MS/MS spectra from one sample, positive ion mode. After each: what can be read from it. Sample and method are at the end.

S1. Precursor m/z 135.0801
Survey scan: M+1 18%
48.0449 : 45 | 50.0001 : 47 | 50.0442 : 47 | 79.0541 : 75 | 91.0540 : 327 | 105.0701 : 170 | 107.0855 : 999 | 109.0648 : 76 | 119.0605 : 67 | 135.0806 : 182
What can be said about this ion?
Ion formula C9H11O+; adduct and structure open. Class: Benzene and substituted derivatives. May be an in-source fragment. Confidence 1.00. tR 0.8 min. CE 50.
Peak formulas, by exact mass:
- m/z 79.0541 C6H7+
- m/z 91.0540 C7H7+
- m/z 105.0701 C8H9+
- m/z 107.0855 C8H11+
- m/z 109.0648 C7H9O+
- m/z 135.0806 C9H11O+ precursor

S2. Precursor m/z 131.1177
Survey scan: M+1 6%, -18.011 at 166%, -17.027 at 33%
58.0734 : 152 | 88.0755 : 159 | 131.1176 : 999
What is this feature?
Ion formula C6H15N2O+; adduct and structure open. Confidence 1.00. tR 0.5 min. CE 50.
Peak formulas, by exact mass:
- m/z 88.0755 C4H10NO+
- m/z 131.1176 C6H15N2O+ precursor

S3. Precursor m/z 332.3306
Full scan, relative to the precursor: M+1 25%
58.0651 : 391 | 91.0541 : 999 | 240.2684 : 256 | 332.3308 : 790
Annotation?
Benzyl-dimethyl-tetradecylammonium, CCCCCCCCCCCCCC[N+](C)(C)Cc1ccccc1 or a close isomer (C23H42N, [M]+). Class: Benzene and substituted derivatives. Confidence 0.97. tR 0.8 min. CE 50.
Ranked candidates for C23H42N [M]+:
- Benzyl-dimethyl-tetradecylammonium, CCCCCCCCCCCCCC[N+](C)(C)Cc1ccccc1 (0.97)
- other (0.03)
Peak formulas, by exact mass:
- m/z 58.0651 C3H8N+
- m/z 91.0541 C7H7+
- m/z 240.2684 C16H34N+
- m/z 332.3308 C23H42N+ precursor

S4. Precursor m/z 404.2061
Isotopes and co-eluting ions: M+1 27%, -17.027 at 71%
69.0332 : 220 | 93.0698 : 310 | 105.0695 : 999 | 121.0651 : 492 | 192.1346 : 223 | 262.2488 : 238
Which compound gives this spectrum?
Likely formula C22H26O6 ([M+NH4]+, ion C22H30NO6+). Confidence 0.93. tR 0.8 min. CE 50.
Ranked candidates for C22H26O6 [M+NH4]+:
- Cc1ccc(C2OC3COC(c4ccc(C)cc4)OC3C(C(O)CO)O2)cc1 (0.47)
- Cc1ccc(C2OCC(C(O)C(O)C3COC(c4ccc(C)cc4)O3)O2)cc1 (0.09)
- Cc1ccccc1C1OC2COC(c3ccccc3C)OC2C(C(O)CO)O1 (0.04)
- Cc1ccc(C2OCC(C3OC(c4ccc(C)cc4)OC3C(O)CO)O2)cc1 (0.03)
- other (0.37)
Peak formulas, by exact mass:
- m/z 69.0332 C4H5O+
- m/z 93.0698 C7H9+
- m/z 105.0695 C8H9+
- m/z 121.0651 C8H9O+

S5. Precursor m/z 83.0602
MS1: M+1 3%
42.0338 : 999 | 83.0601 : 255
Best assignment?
Ion formula C4H7N2+; adduct and structure open. Confidence 1.00. tR 0.5 min. CE 50.
Peak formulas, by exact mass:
- m/z 42.0338 C2H4N+
- m/z 83.0601 C4H7N2+ precursor

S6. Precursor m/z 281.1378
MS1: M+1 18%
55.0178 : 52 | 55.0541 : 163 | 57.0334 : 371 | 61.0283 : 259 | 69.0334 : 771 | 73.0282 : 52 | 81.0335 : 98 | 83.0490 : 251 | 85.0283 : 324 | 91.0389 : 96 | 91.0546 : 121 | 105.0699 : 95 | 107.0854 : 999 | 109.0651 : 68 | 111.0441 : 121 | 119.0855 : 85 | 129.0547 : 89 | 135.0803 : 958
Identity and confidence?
Ion formula C15H21O5+; adduct and structure open. Confidence 1.00. tR 0.8 min. CE 50.
Ranked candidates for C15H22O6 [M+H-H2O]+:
- Cc1ccc(C2OC(CO)C(O)C(C(O)CO)O2)cc1C (0.27)
- Cc1ccc(C2OCC(O)C(C(O)C(O)CO)O2)cc1C (0.09)
- Cc1ccc(C2OCC(O)C(C(O)C(O)CO)O2)c(C)c1 (0.07)
- other (0.57)
Peak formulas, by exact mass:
- m/z 55.0178 C3H3O+
- m/z 55.0541 C4H7+
- m/z 57.0334 C3H5O+
- m/z 61.0283 C2H5O2+
- m/z 69.0334 C4H5O+
- m/z 73.0282 C3H5O2+
- m/z 81.0335 C5H5O+
- m/z 83.0490 C5H7O+
- m/z 85.0283 C4H5O2+
- m/z 91.0389 C3H7O3+
- m/z 91.0546 C7H7+
- m/z 105.0699 C8H9+
- m/z 107.0854 C8H11+
- m/z 109.0651 C7H9O+
- m/z 111.0441 C6H7O2+
- m/z 119.0855 C9H11+
- m/z 129.0547 C6H9O3+
- m/z 135.0803 C9H11O+

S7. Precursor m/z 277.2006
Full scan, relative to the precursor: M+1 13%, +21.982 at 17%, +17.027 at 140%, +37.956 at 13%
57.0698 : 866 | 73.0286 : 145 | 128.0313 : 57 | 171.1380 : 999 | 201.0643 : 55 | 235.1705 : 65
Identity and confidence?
Likely formula C14H28O5 ([M+H]+, ion C14H29O5+). Class: Fatty Acyls. Confidence 1.00. tR 0.8 min. CE 50.
Ranked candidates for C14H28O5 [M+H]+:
- 2-[2-(2-hydroxyethoxy)ethoxy]ethyl 2-propylpentanoate, CCCC(CCC)C(=O)OCCOCCOCCO (0.21)
- 2-[2-(2-hydroxyethoxy)ethoxy]ethyl 2-ethylhexanoate, CCCCC(CC)C(=O)OCCOCCOCCO (0.12)
- other (0.67)
Peak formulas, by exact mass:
- m/z 57.0698 C4H9+
- m/z 73.0286 C3H5O2+
- m/z 171.1380 C10H19O2+

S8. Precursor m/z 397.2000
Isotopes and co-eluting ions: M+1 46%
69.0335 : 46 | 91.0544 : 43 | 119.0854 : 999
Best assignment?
Ion formula C24H29O5+; adduct and structure open. Confidence 0.96. tR 0.8 min. CE 50.
Peak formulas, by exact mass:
- m/z 69.0335 C4H5O+
- m/z 91.0544 C7H7+
- m/z 119.0854 C9H11+

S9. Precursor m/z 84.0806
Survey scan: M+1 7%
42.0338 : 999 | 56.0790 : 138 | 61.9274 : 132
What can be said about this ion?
Ion formula C5H10N+; adduct and structure open. May be an in-source fragment. Confidence 1.00. tR 0.5 min. CE 50.
Peak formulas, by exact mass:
- m/z 42.0338 C2H4N+

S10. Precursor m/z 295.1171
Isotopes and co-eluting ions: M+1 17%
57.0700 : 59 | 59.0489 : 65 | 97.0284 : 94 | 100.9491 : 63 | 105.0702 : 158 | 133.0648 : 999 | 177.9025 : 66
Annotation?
Ion formula C15H19O6+; adduct and structure open. Confidence 1.00. tR 0.8 min. CE 50.
Peak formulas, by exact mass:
- m/z 57.0700 C4H9+
- m/z 59.0489 C3H7O+
- m/z 97.0284 C5H5O2+
- m/z 105.0702 C8H9+
- m/z 133.0648 C9H9O+

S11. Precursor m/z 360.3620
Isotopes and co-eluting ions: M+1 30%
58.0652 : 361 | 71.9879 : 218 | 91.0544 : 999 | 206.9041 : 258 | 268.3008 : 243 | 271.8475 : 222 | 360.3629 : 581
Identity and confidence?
Cetalkonium, CCCCCCCCCCCCCCCC[N+](C)(C)Cc1ccccc1 or a close isomer (C25H46N, [M]+). Class: Benzene and substituted derivatives. Confidence 0.94. tR 0.5 min. CE 50.
Ranked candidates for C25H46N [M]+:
- Cetalkonium, CCCCCCCCCCCCCCCC[N+](C)(C)Cc1ccccc1 (0.47)
- other (0.53)
Peak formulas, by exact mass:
- m/z 58.0652 C3H8N+
- m/z 91.0544 C7H7+
- m/z 360.3629 C25H46N+ precursor

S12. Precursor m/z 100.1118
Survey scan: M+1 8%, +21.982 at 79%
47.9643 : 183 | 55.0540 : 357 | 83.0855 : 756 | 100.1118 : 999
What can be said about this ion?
Ion formula C6H14N+; adduct and structure open. Confidence 1.00. tR 0.6 min. CE 50.
Peak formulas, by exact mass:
- m/z 55.0540 C4H7+
- m/z 83.0855 C6H11+
- m/z 100.1118 C6H14N+ precursor

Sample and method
Source: Homo sapiens (uninfected)
MS platform: Thermo Orbitrap Exploris 240
Run details: health: uninfected; material: red blood cells; dose: 41 µM; time: 8 h; chromatography: HILIC; Atlantis Premier BEH Z-HILIC (100 x 2.1mm, 1.7um)
Dataset: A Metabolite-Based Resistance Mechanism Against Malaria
